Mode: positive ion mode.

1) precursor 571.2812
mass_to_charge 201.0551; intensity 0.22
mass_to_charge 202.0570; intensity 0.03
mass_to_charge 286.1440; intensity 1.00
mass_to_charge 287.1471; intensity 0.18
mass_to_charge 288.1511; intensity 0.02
Composition C34H39N2O6+; not identified further. Likely class: Benzodioxoles. Confidence 1.00. RT = 364 s.
Fragment ions: 286.1440 = C17H20NO3+; 201.0551 = C12H9O3+

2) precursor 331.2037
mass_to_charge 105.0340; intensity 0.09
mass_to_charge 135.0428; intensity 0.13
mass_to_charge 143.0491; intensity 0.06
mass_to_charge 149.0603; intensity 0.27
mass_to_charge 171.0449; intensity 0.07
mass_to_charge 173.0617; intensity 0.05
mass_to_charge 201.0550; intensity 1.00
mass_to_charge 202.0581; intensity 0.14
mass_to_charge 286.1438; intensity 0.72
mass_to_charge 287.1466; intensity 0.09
Likely formula C19H26N2O3 ([M+H]+, ion C19H27N2O3+). Confidence 0.98. RT = 364 s.
Fragment ions: 286.1438 = C17H20NO3+ (C2H7N lost); 201.0550 = C12H9O3+; 171.0449 = C11H7O2+; 149.0603 = C9H9O2+; 143.0491 = C10H7O+; 105.0340 = C7H5O+

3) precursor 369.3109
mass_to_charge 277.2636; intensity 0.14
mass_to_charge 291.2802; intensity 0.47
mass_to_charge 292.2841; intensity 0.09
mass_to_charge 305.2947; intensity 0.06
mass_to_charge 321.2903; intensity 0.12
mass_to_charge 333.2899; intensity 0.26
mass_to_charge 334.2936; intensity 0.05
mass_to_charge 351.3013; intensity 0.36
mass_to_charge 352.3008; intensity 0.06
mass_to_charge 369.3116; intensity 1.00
Likely formula C21H40N2O3 ([M+H]+, ion C21H41N2O3+). Confidence 0.75. RT = 375 s.
Fragment ions: 369.3116 = precursor; 351.3013 = C21H39N2O2+ (H2O lost); 333.2899 = C21H37N2O+ (2 H2O lost); 321.2903 = C20H37N2O+ (CH4O2 lost); 305.2947 = C20H37N2+ (CH2O2 + H2O lost); 291.2802 = C19H35N2+ (C2H6O3 lost); 277.2636 = C18H33N2+ (C3H8O3 lost)

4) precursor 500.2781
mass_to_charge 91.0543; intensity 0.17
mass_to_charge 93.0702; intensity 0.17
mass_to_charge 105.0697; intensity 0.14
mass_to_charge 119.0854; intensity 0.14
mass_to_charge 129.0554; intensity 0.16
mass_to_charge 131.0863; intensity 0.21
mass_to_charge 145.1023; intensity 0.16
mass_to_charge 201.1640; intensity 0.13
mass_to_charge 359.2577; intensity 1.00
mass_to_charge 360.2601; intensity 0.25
LPE 20:5, C25H42NO7P, [M+H]+; lysophosphatidylethanolamine by its class-specific fragments. RT = 387 s.
Fragment ions: 359.2577 = C23H35O3+; 201.1640 = C15H21+; 145.1023 = C11H13+; 131.0863 = C10H11+; 129.0554 = C6H9O3+; 119.0854 = C9H11+; 105.0697 = C8H9+; 93.0702 = C7H9+; 91.0543 = C7H7+

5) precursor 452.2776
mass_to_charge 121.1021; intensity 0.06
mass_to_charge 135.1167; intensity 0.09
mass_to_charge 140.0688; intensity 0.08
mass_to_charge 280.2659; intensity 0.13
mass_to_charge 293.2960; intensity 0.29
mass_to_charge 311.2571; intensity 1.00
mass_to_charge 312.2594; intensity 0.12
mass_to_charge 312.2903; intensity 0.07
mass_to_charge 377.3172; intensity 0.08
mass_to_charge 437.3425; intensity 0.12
lysophosphatidylethanolamine; LPE 16:1; C21H42NO7P; [M+H]+. RT = 389 s.
Fragment ions: 312.2903 = C19H38NO2+; 135.1167 = C10H15+; 121.1021 = C9H13+

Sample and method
Source given for the study: food metagenome
Acquired on: maXis
Extract: ethanol
Material: food and beverage
Method: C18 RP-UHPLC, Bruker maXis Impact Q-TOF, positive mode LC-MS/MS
Study: Global Foodomics dataset 3500
MassIVE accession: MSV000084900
